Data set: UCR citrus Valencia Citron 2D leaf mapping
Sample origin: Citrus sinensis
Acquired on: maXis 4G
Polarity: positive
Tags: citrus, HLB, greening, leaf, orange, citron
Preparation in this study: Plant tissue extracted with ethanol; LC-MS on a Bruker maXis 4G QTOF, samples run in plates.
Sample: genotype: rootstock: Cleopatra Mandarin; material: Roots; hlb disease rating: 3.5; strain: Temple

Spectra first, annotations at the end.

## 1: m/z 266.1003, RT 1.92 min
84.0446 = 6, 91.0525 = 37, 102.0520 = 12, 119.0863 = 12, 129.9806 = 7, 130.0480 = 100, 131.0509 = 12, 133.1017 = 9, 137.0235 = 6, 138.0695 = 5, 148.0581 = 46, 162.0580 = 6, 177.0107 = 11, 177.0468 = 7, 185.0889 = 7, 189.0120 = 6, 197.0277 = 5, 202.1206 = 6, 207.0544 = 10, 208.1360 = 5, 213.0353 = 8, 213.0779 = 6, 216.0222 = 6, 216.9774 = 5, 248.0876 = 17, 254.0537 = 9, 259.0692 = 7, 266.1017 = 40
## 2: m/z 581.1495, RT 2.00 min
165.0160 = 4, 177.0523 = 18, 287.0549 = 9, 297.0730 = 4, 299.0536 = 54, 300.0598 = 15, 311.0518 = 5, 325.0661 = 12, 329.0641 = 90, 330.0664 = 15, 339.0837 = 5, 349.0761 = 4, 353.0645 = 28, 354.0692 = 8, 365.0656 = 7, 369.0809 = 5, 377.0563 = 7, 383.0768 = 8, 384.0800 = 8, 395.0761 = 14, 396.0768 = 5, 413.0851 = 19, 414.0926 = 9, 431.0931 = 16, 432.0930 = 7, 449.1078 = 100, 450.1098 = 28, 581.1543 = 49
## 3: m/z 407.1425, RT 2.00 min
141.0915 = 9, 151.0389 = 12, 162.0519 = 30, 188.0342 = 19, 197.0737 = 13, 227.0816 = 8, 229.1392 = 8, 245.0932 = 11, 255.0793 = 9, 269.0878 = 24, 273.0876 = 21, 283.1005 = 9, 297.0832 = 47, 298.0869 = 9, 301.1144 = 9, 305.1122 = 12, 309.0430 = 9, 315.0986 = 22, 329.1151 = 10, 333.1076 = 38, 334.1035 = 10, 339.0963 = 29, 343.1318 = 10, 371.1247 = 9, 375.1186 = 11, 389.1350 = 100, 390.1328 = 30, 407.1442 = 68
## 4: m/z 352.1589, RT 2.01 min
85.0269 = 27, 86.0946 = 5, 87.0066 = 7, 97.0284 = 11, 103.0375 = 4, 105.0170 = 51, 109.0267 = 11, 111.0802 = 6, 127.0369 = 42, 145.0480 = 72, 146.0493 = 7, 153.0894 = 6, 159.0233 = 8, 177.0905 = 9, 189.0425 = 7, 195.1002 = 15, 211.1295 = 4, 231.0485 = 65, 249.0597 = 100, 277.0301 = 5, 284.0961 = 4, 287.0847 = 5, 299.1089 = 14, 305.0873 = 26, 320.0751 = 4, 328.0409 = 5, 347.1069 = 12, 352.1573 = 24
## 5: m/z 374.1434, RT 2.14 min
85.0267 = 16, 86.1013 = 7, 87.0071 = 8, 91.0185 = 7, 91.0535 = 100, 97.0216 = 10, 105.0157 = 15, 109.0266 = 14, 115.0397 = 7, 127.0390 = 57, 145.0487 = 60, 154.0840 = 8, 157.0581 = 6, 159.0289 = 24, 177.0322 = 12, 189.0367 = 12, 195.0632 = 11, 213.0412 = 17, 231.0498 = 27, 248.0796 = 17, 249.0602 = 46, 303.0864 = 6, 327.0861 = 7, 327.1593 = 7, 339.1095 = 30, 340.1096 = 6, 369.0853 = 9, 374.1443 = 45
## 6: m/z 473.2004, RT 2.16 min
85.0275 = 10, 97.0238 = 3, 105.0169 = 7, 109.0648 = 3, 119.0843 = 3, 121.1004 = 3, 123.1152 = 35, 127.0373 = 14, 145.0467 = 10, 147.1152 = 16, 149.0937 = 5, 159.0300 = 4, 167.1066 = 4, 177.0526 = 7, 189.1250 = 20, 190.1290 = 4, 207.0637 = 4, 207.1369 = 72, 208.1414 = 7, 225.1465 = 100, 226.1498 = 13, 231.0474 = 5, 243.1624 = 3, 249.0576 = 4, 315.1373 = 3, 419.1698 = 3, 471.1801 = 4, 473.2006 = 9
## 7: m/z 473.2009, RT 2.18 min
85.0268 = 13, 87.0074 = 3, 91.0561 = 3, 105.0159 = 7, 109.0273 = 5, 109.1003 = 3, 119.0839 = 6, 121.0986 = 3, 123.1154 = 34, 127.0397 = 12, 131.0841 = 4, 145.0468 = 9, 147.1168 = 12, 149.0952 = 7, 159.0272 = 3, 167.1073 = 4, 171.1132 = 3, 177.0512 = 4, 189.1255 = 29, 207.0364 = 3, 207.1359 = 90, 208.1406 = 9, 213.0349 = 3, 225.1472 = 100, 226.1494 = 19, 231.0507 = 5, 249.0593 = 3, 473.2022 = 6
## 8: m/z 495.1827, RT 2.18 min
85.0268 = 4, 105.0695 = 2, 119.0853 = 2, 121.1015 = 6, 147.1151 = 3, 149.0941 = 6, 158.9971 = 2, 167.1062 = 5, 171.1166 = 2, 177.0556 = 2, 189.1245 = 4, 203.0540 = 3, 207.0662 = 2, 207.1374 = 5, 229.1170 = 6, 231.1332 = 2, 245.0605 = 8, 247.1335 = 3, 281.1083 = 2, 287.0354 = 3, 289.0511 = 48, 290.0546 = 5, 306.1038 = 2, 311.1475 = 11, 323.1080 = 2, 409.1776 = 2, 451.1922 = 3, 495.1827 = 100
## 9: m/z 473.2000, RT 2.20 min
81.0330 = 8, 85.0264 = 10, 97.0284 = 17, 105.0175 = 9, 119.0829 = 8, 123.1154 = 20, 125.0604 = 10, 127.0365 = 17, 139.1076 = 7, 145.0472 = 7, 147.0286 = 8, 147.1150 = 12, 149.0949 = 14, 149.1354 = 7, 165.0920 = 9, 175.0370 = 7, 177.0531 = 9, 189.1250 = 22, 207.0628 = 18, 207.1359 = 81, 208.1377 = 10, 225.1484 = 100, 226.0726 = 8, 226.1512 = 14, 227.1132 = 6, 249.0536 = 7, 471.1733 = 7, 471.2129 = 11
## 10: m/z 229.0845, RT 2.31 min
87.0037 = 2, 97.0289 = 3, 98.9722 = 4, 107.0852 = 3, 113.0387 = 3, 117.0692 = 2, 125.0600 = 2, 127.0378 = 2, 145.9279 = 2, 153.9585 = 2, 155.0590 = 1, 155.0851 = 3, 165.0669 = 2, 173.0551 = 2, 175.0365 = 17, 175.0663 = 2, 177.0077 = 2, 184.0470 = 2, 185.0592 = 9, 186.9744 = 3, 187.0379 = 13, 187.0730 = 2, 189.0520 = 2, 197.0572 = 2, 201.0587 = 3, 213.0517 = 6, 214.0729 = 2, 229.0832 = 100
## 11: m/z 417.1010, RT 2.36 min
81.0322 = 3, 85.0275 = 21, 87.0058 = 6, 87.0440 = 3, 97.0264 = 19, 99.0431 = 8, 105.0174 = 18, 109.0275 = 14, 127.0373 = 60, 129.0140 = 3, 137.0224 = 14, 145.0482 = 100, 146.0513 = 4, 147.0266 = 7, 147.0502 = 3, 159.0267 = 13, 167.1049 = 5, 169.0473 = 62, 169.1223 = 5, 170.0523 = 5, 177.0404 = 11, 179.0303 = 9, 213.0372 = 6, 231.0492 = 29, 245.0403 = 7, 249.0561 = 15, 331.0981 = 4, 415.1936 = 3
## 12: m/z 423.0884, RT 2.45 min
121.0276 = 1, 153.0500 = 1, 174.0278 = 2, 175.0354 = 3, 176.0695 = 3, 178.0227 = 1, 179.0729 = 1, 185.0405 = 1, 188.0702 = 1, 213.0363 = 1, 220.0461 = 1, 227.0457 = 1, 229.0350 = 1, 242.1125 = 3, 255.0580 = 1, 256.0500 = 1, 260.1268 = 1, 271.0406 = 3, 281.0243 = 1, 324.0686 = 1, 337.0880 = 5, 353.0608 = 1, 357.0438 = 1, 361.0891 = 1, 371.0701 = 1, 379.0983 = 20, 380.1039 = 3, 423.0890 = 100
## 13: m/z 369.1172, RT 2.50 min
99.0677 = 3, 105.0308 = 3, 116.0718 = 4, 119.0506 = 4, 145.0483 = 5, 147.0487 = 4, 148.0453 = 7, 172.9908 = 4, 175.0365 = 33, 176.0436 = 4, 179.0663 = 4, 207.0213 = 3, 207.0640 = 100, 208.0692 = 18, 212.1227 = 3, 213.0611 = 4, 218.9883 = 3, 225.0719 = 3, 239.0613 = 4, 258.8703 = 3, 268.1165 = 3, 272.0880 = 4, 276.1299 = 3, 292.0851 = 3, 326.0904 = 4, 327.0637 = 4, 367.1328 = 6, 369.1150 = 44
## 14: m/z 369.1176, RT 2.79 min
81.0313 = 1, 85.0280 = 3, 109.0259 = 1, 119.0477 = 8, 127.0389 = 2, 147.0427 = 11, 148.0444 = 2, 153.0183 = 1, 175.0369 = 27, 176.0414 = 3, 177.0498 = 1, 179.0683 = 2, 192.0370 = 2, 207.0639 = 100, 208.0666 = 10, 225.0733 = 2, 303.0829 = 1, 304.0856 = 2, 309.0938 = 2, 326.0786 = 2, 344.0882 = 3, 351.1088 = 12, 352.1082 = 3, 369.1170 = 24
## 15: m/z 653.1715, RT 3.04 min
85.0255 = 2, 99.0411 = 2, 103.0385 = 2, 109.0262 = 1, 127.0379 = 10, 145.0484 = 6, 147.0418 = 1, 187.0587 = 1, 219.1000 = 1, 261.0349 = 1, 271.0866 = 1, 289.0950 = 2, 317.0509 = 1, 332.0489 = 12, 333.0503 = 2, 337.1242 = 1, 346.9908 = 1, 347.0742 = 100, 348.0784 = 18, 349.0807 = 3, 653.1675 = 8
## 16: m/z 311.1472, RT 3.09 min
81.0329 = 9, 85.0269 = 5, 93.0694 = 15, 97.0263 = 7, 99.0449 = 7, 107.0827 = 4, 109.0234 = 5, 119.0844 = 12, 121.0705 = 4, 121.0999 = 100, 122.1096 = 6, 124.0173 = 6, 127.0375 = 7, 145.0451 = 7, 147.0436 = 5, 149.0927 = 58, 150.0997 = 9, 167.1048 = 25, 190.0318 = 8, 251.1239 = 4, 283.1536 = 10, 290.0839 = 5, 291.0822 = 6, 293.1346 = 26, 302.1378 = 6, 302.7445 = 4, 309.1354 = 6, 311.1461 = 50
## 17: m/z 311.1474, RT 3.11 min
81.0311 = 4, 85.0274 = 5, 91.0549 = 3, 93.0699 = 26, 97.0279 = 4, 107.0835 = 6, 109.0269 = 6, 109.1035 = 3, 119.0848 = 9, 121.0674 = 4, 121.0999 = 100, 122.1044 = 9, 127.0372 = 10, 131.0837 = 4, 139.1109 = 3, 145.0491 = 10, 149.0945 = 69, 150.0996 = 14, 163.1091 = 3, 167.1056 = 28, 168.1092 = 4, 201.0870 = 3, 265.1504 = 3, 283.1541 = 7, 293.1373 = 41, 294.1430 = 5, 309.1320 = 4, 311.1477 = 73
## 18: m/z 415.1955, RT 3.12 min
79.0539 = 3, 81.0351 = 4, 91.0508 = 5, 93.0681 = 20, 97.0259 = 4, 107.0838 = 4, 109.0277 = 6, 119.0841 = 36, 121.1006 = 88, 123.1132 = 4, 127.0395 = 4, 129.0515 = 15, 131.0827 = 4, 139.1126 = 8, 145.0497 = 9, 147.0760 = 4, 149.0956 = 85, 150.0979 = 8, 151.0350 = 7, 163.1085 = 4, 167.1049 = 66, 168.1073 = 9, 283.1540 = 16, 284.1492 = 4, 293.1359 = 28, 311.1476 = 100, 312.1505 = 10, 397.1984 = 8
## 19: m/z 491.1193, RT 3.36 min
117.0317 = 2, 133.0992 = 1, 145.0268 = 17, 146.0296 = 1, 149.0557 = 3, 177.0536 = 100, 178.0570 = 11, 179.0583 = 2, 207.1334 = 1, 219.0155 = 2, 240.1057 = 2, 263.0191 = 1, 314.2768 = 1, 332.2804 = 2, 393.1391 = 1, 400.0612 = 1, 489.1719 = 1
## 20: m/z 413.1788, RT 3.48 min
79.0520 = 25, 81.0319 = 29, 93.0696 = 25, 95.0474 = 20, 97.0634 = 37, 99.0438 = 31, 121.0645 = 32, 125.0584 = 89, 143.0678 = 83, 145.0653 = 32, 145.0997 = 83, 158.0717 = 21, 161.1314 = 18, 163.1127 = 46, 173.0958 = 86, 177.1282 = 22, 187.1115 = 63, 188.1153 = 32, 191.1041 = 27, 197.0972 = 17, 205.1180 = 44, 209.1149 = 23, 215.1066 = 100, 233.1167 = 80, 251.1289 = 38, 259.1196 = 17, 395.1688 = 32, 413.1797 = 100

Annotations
1 (266.1003): Likely formula C13H15NO5 ([M+H]+, ion C13H16NO5+).
Ranked candidates for C13H15NO5 [M+H]+: N-Phenylacetylglutamic acid, O=C(O)CCC(NC(=O)Cc1ccccc1)C(=O)O 31%; none of these 69%
Fragment ions: 266.1017: C13H16NO5+ (precursor); 148.0581: C5H10NO4+; 130.0480: C5H8NO3+; 91.0525: C7H7+; 84.0446: C4H6NO+
2 (581.1495): Level 3: C26H28O15 | [M+H]+ | 2''-O-beta-D-Xylopyranosylorientin or isomer | C1(OC2C(c3c(O)cc(O)c4c(=O)cc(-c5ccc(O)c(O)c5)oc34)OC(CO)C(O)C2O)OCC(O)C(O)C1O.
Fragment ions: 449.1078: C21H21O11+; 431.0931: C21H19O10+; 413.0851: C21H17O9+; 395.0761: C14H19O13+; 383.0768: C13H19O13+; 353.0645: C19H13O7+; 339.0837: C19H15O6+; 329.0641: C17H13O7+; 325.0661: C18H13O6+; 311.0518: C17H11O6+; 299.0536: C16H11O6+; 287.0549: C15H11O6+
3 (407.1425): Not annotated.
4 (352.1589): Likely formula C14H22O9 ([M+NH4]+, ion C14H26NO9+).
Ranked candidates for C14H22O9 [M+NH4]+: CC(C)=CCOC1OC(COC(=O)CC(=O)O)C(O)C(O)C1O (in silico) 8%; C=CC(C)(C)OC1OC(COC(=O)CC(=O)O)C(O)C(O)C1O (in silico) 3%; none of these 89%
Fragment ions: 352.1573: C14H26NO9+ (precursor); 299.1089: C14H19O7+ (2 H2O + NH3 lost); 284.0961: C9H18NO9+ (C5H8 lost); 249.0597: C9H13O8+; 195.1002: C11H15O3+; 177.0905: C11H13O2+; 153.0894: C9H13O2+; 145.0480: C6H9O4+; 127.0369: C6H7O3+; 111.0802: C7H11O+; 109.0267: C6H5O2+; 105.0170: C3H5O4+; 103.0375: C4H7O3+; 97.0284: C5H5O2+; 87.0066: C3H3O3+; 85.0269: C4H5O2+
5 (374.1434): Likely formula C16H20O9 ([M+NH4]+, ion C16H24NO9+).
Ranked candidates for C16H20O9 [M+NH4]+: O=C(O)CC(=O)OCC1OC(OCc2ccccc2)C(O)C(O)C1O 49%; none of these 51%
Fragment ions: 374.1443: C16H24NO9+ (precursor); 249.0602: C9H13O8+; 231.0498: C9H11O7+; 195.0632: C10H11O4+; 189.0367: C7H9O6+; 154.0840: C8H12NO2+; 145.0487: C6H9O4+; 127.0390: C6H7O3+; 109.0266: C6H5O2+; 91.0535: C7H7+; 87.0071: C3H3O3+; 85.0267: C4H5O2+
6 (473.2004): Likely formula C22H32O11 ([M+H]+, ion C22H33O11+).
Fragment ions: 473.2006: C22H33O11+ (precursor); 231.0474: C9H11O7+; 225.1465: C13H21O3+; 207.1369: C13H19O2+; 189.1250: C13H17O+; 177.0526: C10H9O3+; 167.1066: C10H15O2+; 147.1152: C11H15+; 127.0373: C6H7O3+; 123.1152: C9H15+; 105.0169: C3H5O4+; 85.0275: C4H5O2+
7 (473.2009): Ion formula C22H33O11+; adduct and structure open.
Fragment ions: 473.2022: C22H33O11+ (precursor); 225.1472: C13H21O3+; 207.1359: C13H19O2+; 189.1255: C13H17O+; 149.0952: C10H13O+; 147.1168: C11H15+; 123.1154: C9H15+; 119.0839: C9H11+; 109.0273: C6H5O2+; 85.0268: C4H5O2+
8 (495.1827): Likely formula C22H32O11 ([M+Na]+, ion C22H32NaO11+).
Fragment ions: 495.1827: C22H32NaO11+ (precursor); 451.1922: C21H32NaO9+ (CO2 lost); 311.1475: C16H23O6+; 245.0605: C8H14NaO7+; 229.1170: C13H18NaO2+; 207.1374: C13H19O2+; 203.0540: C8H11O6+; 189.1245: C11H18NaO+; 171.1166: C13H15+; 167.1062: C10H15O2+; 149.0941: C10H13O+; 147.1151: C11H15+; 121.1015: C9H13+; 119.0853: C9H11+; 105.0695: C8H9+; 85.0268: C4H5O2+
9 (473.2000): Likely formula C22H32O11 ([M+H]+, ion C22H33O11+).
Fragment ions: 249.0536: C16H9O3+; 225.1484: C13H21O3+; 207.1359: C13H19O2+; 207.0628: C11H11O4+; 189.1250: C13H17O+; 177.0531: C10H9O3+; 175.0370: C10H7O3+; 149.0949: C10H13O+; 147.1150: C11H15+; 147.0286: C5H7O5+; 145.0472: C6H9O4+; 123.1154: C9H15+; 105.0175: C3H5O4+; 97.0284: C5H5O2+; 81.0330: C5H5O+
10 (229.0845): Ion formula C14H13O3+; adduct and structure open. Class: Coumarins and derivatives.
Ranked candidates: Marmesin, CC(C)(O)C1Cc2cc3ccc(=O)oc3cc2O1 as [M+H-H2O]+ 9%; O=c1oc2ccccc2c2c1C1CCCC1O2 as [M+H]+ 6%; angenomalin, C=C(C)C1Cc2c(ccc3ccc(=O)oc23)O1 as [M+H]+ 5%; 2-prop-1-en-2-yl-2,3-dihydrofuro[2,3-g]chromen-6-one, C=C(C)C1Cc2cc3oc(=O)ccc3cc2O1 as [M+H]+ 5%; none of these 75%
Fragment ions: 229.0832: C14H13O3+ (precursor); 213.0517: C13H9O3+ (CH4 lost); 197.0572: C13H9O2+ (CH4O lost); 189.0520: C11H9O3+ (C3H4 lost); 187.0730: C12H11O2+ (C2H2O lost); 187.0379: C11H7O3+ (C3H6 lost); 185.0592: C12H9O2+ (C2H4O lost); 175.0365: C10H7O3+ (C4H6 lost); 155.0851: C12H11+ (C2H2O3 lost); 127.0378: C6H7O3+; 117.0692: C9H9+; 113.0387: C9H5+
11 (417.1010): Likely formula C17H20O12 ([M+H]+, ion C17H21O12+).
Fragment ions: 231.0492: C9H11O7+; 213.0372: C9H9O6+; 169.1223: C10H17O2+; 169.0473: C8H9O4+; 167.1049: C10H15O2+; 159.0267: C6H7O5+; 147.0266: C5H7O5+; 145.0482: C6H9O4+; 137.0224: C7H5O3+; 127.0373: C6H7O3+; 109.0275: C6H5O2+; 105.0174: C3H5O4+; 99.0431: C5H7O2+; 87.0058: C3H3O3+; 85.0275: C4H5O2+
12 (423.0884): Likely formula C17H20O11 ([M+Na]+, ion C17H20NaO11+).
Fragment ions: 423.0890: C17H20NaO11+ (precursor); 379.0983: C16H20NaO9+ (CO2 lost); 357.0438: C14H13O11+ (C3H7Na lost); 337.0880: C14H18NaO8+ (C3H2O3 lost); 271.0406: C9H12NaO8+; 242.1125: C12H18O5+•; 175.0354: C8H8NaO3+; 153.0500: C6H10NaO3+; 121.0276: C7H5O2+
13 (369.1172): Likely formula C17H20O9 ([M+H]+, ion C17H21O9+).
Fragment ions: 369.1150: C17H21O9+ (precursor); 207.0640: C11H11O4+; 175.0365: C10H7O3+; 145.0483: C6H9O4+
14 (369.1176): Ion formula C17H21O9+; adduct and structure open.
Fragment ions: 369.1170: C17H21O9+ (precursor); 207.0639: C11H11O4+; 175.0369: C10H7O3+; 147.0427: C9H7O2+; 119.0477: C8H7O+
15 (653.1715): Ion formula C29H33O17+; adduct and structure open.
Fragment ions: 653.1675: C29H33O17+ (precursor); 347.0742: C17H15O8+; 332.0489: C16H12O8+•; 145.0484: C6H9O4+; 127.0379: C6H7O3+
16 (311.1472): Ion formula C16H23O6+; adduct and structure open.
Fragment ions: 311.1461: C16H23O6+ (precursor); 293.1346: C16H21O5+ (H2O lost); 283.1536: C15H23O5+ (CO lost); 251.1239: C14H19O4+ (C2H4O2 lost); 167.1048: C10H15O2+; 147.0436: C9H7O2+; 127.0375: C6H7O3+; 121.0999: C9H13+; 119.0844: C9H11+; 93.0694: C7H9+; 85.0269: C4H5O2+; 81.0329: C5H5O+
17 (311.1474): Ion formula C16H23O6+; adduct and structure open.
Fragment ions: 311.1477: C16H23O6+ (precursor); 293.1373: C16H21O5+ (H2O lost); 167.1056: C10H15O2+; 149.0945: C10H13O+; 145.0491: C6H9O4+; 127.0372: C6H7O3+; 121.0999: C9H13+; 119.0848: C9H11+; 109.0269: C6H5O2+; 107.0835: C8H11+; 93.0699: C7H9+; 85.0274: C4H5O2+
18 (415.1955): Ion formula C20H31O9+; adduct and structure open.
Fragment ions: 311.1476: C16H23O6+; 293.1359: C16H21O5+; 283.1540: C15H23O5+; 167.1049: C10H15O2+; 149.0956: C10H13O+; 145.0497: C6H9O4+; 121.1006: C9H13+; 119.0841: C9H11+; 109.0277: C6H5O2+; 93.0681: C7H9+
19 (491.1193): Ion formula C23H23O12+; adduct and structure open.
Fragment ions: 177.0536: C10H9O3+; 145.0268: C9H5O2+
20 (413.1788): Ion formula C20H29O9+; adduct and structure open.
Fragment ions: 413.1797: C20H29O9+ (precursor); 395.1688: C20H27O8+ (H2O lost); 233.1167: C14H17O3+; 215.1066: C14H15O2+; 209.1149: C12H17O3+; 191.1041: C12H15O2+; 187.1115: C13H15O+; 173.0958: C12H13O+; 161.1314: C12H17+; 158.0717: C11H10O+•; 145.0997: C11H13+; 125.0584: C7H9O2+; 121.0645: C8H9O+; 99.0438: C5H7O2+; 97.0634: C6H9O+; 95.0474: C6H7O+; 93.0696: C7H9+; 81.0319: C5H5O+
